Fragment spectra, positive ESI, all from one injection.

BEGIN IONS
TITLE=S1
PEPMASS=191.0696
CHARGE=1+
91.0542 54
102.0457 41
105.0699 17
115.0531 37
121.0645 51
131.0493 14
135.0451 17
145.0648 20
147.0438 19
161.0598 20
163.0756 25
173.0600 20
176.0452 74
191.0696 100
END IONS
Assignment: C11H11O3+; most likely C11H10O3 as [M+H]+. No structure assigned. RT 4.8 min.
Peak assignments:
  m/z 91.0542 C7H7+
  m/z 102.0457 C8H6+•
  m/z 105.0699 C8H9+ loss of C3H2O3
  m/z 115.0531 C9H7+ loss of C2H4O3
  m/z 121.0645 C8H9O+ loss of C3H2O2
  m/z 131.0493 C9H7O+ loss of C2H4O2
  m/z 145.0648 C10H9O+ loss of CH2O2
  m/z 147.0438 C9H7O2+ loss of C2H4O
  m/z 161.0598 C10H9O2+ loss of CH2O
  m/z 163.0756 C10H11O2+ loss of CO
  m/z 173.0600 C11H9O2+ loss of H2O
  m/z 176.0452 C10H8O3+•
  m/z 191.0696 C11H11O3+ precursor

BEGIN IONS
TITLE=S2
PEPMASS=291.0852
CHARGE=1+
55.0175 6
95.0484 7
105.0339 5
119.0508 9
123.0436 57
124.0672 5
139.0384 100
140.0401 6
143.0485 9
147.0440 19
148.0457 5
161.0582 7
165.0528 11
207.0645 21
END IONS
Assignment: Level 3: C15H14O6 | [M+H]+ | epicatechin or isomer | Oc1cc(O)c2c(c1)OC(c1ccc(O)c(O)c1)C(O)C2 The spectrum does not separate it from 3`,4,4`,5,7-Pentahydroxyflavan (Oc1cc(O)c2c(c1)OC(c1ccc(O)c(O)c1)CC2O). Belongs to Phenylpropanoids and polyketides > Flavonoids. RT 4.8 min.
Peak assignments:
  m/z 55.0175 C3H3O+
  m/z 95.0484 C6H7O+
  m/z 105.0339 C7H5O+
  m/z 123.0436 C7H7O2+
  m/z 139.0384 C7H7O3+
  m/z 143.0485 C10H7O+
  m/z 147.0440 C9H7O2+
  m/z 161.0582 C10H9O2+
  m/z 207.0645 C11H11O4+ loss of C4H4O2

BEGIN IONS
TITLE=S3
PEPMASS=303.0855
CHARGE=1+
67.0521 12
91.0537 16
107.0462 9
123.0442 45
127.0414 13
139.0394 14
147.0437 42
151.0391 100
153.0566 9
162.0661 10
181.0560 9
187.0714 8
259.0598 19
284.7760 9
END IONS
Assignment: Ion formula C16H15O6+; adduct and structure open. RT 4.8 min.
Structure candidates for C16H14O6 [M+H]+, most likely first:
  Mopanan-4alpha-ol, Oc1ccc2c(c1)OC1c3ccc(O)c(O)c3COC1C2O: 0.04
  Peltogynan-4-alpha-ol, Oc1ccc2c(c1)OC1c3cc(O)c(O)cc3COC1C2O: 0.04
  spasuberol B, Oc1ccc2c(c1)OCC(c1cc3c(cc1O)OCO3)C2O: 0.03
  other: 0.89
Peak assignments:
  m/z 91.0537 C7H7+
  m/z 123.0442 C7H7O2+
  m/z 139.0394 C7H7O3+
  m/z 147.0437 C9H7O2+
  m/z 151.0391 C8H7O3+
  m/z 259.0598 C14H11O5+ loss of C2H4O

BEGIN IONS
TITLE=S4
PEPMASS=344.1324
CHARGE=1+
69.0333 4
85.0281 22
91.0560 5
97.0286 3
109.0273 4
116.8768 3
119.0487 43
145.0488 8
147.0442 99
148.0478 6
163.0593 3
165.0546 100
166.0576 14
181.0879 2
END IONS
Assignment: C15H22NO8+; most likely C15H18O8 as [M+NH4]+. No structure assigned. Likely class: Organooxygen compounds. RT 4.9 min.
Structure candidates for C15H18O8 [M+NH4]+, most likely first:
  O=C(O)C=Cc1ccc(OC2OC(CO)C(O)C(O)C2O)cc1: 0.30
  Coumaroyl Hexoside, O=C(C=Cc1ccc(O)cc1)OC1OC(CO)C(O)C(O)C1O: 0.08
  O=C(O)C=Cc1ccccc1OC1OC(CO)C(O)C(O)C1O: 0.05
  other: 0.57
Peak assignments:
  m/z 69.0333 C4H5O+
  m/z 85.0281 C4H5O2+
  m/z 109.0273 C6H5O2+
  m/z 119.0487 C8H7O+
  m/z 145.0488 C6H9O4+
  m/z 147.0442 C9H7O2+
  m/z 165.0546 C9H9O3+

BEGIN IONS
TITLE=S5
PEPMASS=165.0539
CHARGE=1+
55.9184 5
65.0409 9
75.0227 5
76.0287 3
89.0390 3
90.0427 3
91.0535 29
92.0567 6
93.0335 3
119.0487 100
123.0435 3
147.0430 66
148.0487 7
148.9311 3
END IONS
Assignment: Ion formula C9H9O3+; adduct and structure open. Likely class: Cinnamic acids and derivatives. RT 4.9 min.
Peak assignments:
  m/z 91.0535 C7H7+ loss of C2H2O3
  m/z 119.0487 C8H7O+ loss of CH2O2
  m/z 147.0430 C9H7O2+ loss of H2O

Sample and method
Organism or sample type: Nepenthes x ventrata
Acquired on: Bruker Daltonics maXis series
Study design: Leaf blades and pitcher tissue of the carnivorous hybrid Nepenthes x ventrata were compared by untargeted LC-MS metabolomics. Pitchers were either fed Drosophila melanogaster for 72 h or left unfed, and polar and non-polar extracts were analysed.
Sample: time: 72 h; material: leaf blade; extract: polar (methanol buffer); treatment: untreated (no prey); method: concentrated injection, positive mode
Study: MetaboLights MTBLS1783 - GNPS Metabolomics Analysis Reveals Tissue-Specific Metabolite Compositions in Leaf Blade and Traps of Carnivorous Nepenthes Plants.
Keywords: GNPS Metabolomics MetaboLights
